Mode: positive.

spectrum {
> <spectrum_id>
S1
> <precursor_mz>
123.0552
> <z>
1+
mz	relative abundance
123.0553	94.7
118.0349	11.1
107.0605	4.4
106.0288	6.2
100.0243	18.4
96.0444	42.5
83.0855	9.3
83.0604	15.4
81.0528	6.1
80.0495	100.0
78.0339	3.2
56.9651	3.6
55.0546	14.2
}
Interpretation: Level 3: C6H6N2O | [M+H]+ | Nicotinamide or isomer | NC(=O)c1cccnc1 Alternative with the same formula: Isonicotinamide (NC(=O)c1ccncc1). tR 9.6 min.
Peak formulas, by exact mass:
m/z 78.0339 C5H4N+ (CH3NO lost)
m/z 80.0495 C5H6N+ (HNCO lost)
m/z 96.0444 C5H6NO+ (HCN lost)
m/z 106.0288 C6H4NO+ (NH3 lost)
m/z 123.0553 precursor

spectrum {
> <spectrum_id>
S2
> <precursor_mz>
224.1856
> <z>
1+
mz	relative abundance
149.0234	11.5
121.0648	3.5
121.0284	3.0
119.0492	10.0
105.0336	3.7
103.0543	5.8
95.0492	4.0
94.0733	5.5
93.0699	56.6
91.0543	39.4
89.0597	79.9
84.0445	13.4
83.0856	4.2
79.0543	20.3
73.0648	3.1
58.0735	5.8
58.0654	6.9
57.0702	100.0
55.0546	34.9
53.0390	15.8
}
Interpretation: Triethylene glycol monobutyl ether, CCCCOCCOCCOCCO; C10H22O4, [M+NH4]+. No standard was run. Likely class: Organooxygen compounds. tR 9.7 min.
Peak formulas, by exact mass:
m/z 53.0390 C4H5+ (C6H21NO4 lost)
m/z 55.0546 C4H7+ (C6H19NO4 lost)
m/z 57.0702 C4H9+ (piece *CCCC)
m/z 79.0543 C6H7+ (C4H19NO4 lost)
m/z 83.0856 C6H11+ (C4H15NO4 lost)
m/z 89.0597 C4H9O2+ (piece *CCOCCO)
m/z 91.0543 C7H7+ (C3H19NO4 lost)
m/z 93.0699 C7H9+ (C3H17NO4 lost)
m/z 95.0492 C6H7O+ (C4H19NO3 lost)
Candidates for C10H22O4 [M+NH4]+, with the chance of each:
Triethylene glycol monobutyl ether, CCCCOCCOCCOCCO, p=96%
other, p=4%

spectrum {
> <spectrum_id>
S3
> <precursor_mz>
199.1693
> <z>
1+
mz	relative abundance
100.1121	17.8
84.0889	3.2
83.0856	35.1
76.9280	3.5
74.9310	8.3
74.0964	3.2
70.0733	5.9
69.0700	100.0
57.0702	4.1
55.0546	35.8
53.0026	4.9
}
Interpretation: Composition C12H23O2+; not identified further. tR 9.4 min.
Peak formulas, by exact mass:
m/z 53.0026 C3HO+ (C9H22O lost)
m/z 55.0546 C4H7+ (C8H16O2 lost)
m/z 57.0702 C4H9+ (C8H14O2 lost)
m/z 69.0700 C5H9+ (C7H14O2 lost)
m/z 83.0856 C6H11+ (C6H12O2 lost)

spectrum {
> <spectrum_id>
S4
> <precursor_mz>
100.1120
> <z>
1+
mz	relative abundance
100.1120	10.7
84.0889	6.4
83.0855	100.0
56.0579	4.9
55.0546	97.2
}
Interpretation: Composition C6H14N+; not identified further. tR 9.5 min.
Peak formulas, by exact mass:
m/z 55.0546 C4H7+ (C2H7N lost)
m/z 83.0855 C6H11+ (NH3 lost)
m/z 100.1120 precursor

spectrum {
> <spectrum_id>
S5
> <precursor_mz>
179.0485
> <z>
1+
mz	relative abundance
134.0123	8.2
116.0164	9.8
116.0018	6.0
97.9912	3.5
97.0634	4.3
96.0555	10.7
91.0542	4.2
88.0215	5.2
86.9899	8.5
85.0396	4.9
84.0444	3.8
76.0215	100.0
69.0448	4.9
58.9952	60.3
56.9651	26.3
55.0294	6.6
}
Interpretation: [M+H]+ of C5H10N2O3S. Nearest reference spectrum Cys-gly, NC(CS)C(=O)NCC(=O)O; the fit is partial, so an isomer is as likely. tR 9.7 min.
Peak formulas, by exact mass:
m/z 58.9952 C2H3S+ (C3H8N2O3 lost)
m/z 76.0215 C2H6NS+ (C3H5NO3 lost)
m/z 86.9899 C3H3OS+ (C2H8N2O2 lost)
m/z 88.0215 C3H6NS+ (C2H5NO3 lost)
m/z 116.0164 C4H6NOS+ (CH5NO2 lost)

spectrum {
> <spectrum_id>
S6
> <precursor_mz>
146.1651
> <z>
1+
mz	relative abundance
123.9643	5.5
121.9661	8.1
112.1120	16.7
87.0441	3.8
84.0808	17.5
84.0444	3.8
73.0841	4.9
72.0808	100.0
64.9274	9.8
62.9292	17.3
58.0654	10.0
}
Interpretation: Neutral formula C7H19N3 ([M+H]+); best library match spermidine, SMILES NCCCCNCCCN. tR 9.4 min.
Peak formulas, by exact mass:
m/z 58.0654 C3H8N+ (C4H12N2 lost)
m/z 72.0808 C4H10N+ (piece *CCCCN)

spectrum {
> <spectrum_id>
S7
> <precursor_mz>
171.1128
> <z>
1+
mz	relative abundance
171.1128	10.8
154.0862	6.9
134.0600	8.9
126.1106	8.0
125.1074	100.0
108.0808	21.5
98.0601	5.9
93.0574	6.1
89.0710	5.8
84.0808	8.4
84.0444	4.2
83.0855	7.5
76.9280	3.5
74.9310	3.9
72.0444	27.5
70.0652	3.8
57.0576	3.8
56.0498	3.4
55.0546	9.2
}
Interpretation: Likely formula C8H14N2O2 ([M+H]+, ion C8H15N2O2+). Likely class: Carboxylic acids and derivatives. tR 9.5 min.
Peak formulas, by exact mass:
m/z 55.0546 C4H7+ (C4H8N2O2 lost)
m/z 72.0444 C3H6NO+ (C5H9NO lost)
m/z 83.0855 C6H11+ (C2H4N2O2 lost)
m/z 84.0444 C4H6NO+ (C4H9NO lost)
m/z 84.0808 C5H10N+ (C3H5NO2 lost)
m/z 89.0710 C3H9N2O+ (C5H6O lost)
m/z 98.0601 C5H8NO+ (C3H7NO lost)
m/z 108.0808 C7H10N+ (CH5NO2 lost)
m/z 125.1074 C7H13N2+ (CH2O2 lost)
m/z 154.0862 C8H12NO2+ (NH3 lost)
m/z 171.1128 precursor

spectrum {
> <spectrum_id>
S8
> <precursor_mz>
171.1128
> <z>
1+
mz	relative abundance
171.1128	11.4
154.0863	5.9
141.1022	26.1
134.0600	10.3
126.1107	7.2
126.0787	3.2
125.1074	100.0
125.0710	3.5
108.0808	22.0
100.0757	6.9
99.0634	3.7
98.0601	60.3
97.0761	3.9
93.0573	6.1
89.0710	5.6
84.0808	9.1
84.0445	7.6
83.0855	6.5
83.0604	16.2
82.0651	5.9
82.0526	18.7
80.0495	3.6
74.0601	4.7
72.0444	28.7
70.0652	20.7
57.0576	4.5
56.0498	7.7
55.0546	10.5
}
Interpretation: Composition C8H15N2O2+; not identified further. tR 9.7 min.
Peak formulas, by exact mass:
m/z 55.0546 C4H7+ (C4H8N2O2 lost)
m/z 56.0498 C3H6N+ (C5H9NO2 lost)
m/z 70.0652 C4H8N+ (C4H7NO2 lost)
m/z 72.0444 C3H6NO+ (C5H9NO lost)
m/z 74.0601 C3H8NO+ (C5H7NO lost)
m/z 82.0651 C5H8N+ (C3H7NO2 lost)
m/z 83.0604 C4H7N2+ (C4H8O2 lost)
m/z 83.0855 C6H11+ (C2H4N2O2 lost)
m/z 84.0445 C4H6NO+ (C4H9NO lost)
m/z 84.0808 C5H10N+ (C3H5NO2 lost)
m/z 89.0710 C3H9N2O+ (C5H6O lost)
m/z 98.0601 C5H8NO+ (C3H7NO lost)
m/z 100.0757 C5H10NO+ (C3H5NO lost)
m/z 108.0808 C7H10N+ (CH5NO2 lost)
m/z 125.1074 C7H13N2+ (CH2O2 lost)
m/z 141.1022 C7H13N2O+ (CH2O lost)
m/z 154.0863 C8H12NO2+ (NH3 lost)
m/z 171.1128 precursor

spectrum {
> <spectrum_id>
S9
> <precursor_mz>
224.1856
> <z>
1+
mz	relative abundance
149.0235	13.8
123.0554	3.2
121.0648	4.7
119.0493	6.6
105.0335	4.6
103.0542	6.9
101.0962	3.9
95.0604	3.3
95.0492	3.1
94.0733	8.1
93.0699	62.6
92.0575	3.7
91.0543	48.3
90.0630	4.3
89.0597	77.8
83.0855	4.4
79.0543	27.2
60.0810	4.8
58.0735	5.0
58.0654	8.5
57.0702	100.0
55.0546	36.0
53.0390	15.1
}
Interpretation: Triethylene glycol monobutyl ether, CCCCOCCOCCOCCO; C10H22O4, [M+NH4]+. No standard was run. Likely class: Organooxygen compounds. tR 9.5 min.
Peak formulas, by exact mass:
m/z 53.0390 C4H5+ (C6H21NO4 lost)
m/z 55.0546 C4H7+ (C6H19NO4 lost)
m/z 57.0702 C4H9+ (piece *CCCC)
m/z 79.0543 C6H7+ (C4H19NO4 lost)
m/z 83.0855 C6H11+ (C4H15NO4 lost)
m/z 89.0597 C4H9O2+ (piece *CCOCCO)
m/z 91.0543 C7H7+ (C3H19NO4 lost)
m/z 93.0699 C7H9+ (C3H17NO4 lost)
Candidates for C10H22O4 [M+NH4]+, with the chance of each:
Triethylene glycol monobutyl ether, CCCCOCCOCCOCCO, p=95%
other, p=5%

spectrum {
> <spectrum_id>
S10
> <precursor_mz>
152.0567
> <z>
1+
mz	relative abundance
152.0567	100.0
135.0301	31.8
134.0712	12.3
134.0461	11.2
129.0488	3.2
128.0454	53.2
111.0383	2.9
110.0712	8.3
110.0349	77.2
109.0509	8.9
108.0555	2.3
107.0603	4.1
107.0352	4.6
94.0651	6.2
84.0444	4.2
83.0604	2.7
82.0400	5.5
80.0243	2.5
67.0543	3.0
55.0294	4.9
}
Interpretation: Composition C5H6N5O+; not identified further. Likely class: Imidazopyrimidines. tR 9.6 min.
Peak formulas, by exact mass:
m/z 55.0294 C2H3N2+ (C3H3N3O lost)
m/z 82.0400 C3H4N3+ (C2H2N2O lost)
m/z 107.0352 C4H3N4+ (CH3NO lost)
m/z 109.0509 C4H5N4+ (HNCO lost)
m/z 110.0349 C4H4N3O+ (CH2N2 lost)
m/z 134.0461 C5H4N5+ (H2O lost)
m/z 135.0301 C5H3N4O+ (NH3 lost)
m/z 152.0567 precursor

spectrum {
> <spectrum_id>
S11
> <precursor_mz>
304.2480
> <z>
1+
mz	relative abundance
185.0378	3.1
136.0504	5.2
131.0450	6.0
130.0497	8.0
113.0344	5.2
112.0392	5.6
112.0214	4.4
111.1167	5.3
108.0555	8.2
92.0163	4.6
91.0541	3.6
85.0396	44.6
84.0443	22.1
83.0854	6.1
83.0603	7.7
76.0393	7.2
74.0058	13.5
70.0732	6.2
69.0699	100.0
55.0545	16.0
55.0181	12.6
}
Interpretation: Composition C16H34NO4+; not identified further. tR 9.6 min.
Peak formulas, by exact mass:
m/z 55.0181 C3H3O+
m/z 55.0545 C4H7+
m/z 69.0699 C5H9+
m/z 83.0854 C6H11+
m/z 111.1167 C8H15+ (C8H19NO4 lost)

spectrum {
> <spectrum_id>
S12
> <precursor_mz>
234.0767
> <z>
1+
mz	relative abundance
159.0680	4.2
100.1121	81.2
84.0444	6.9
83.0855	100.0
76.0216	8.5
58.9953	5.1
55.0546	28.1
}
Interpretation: Composition C7H17NNaO4S+; not identified further. This ion alone may not settle the call. tR 9.7 min.
Peak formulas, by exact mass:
m/z 55.0546 C4H7+ (C3H10NNaO4S lost)
m/z 58.9953 C2H3S+ (C5H14NNaO4 lost)
m/z 76.0216 C2H6NS+ (C5H11NaO4 lost)
m/z 83.0855 C6H11+ (CH6NNaO4S lost)
m/z 84.0444 C4H6NO+ (C3H11NaO3S lost)
m/z 100.1121 C6H14N+ (CH3NaO4S lost)

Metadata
Organism: Escherichia coli
MS platform: Exactive (Thermo Scientific)
Dataset: MetaboLights MTBLS464 - GNPS Untargeted Metabolomics To Ascertain Antibiotic Modes of Action
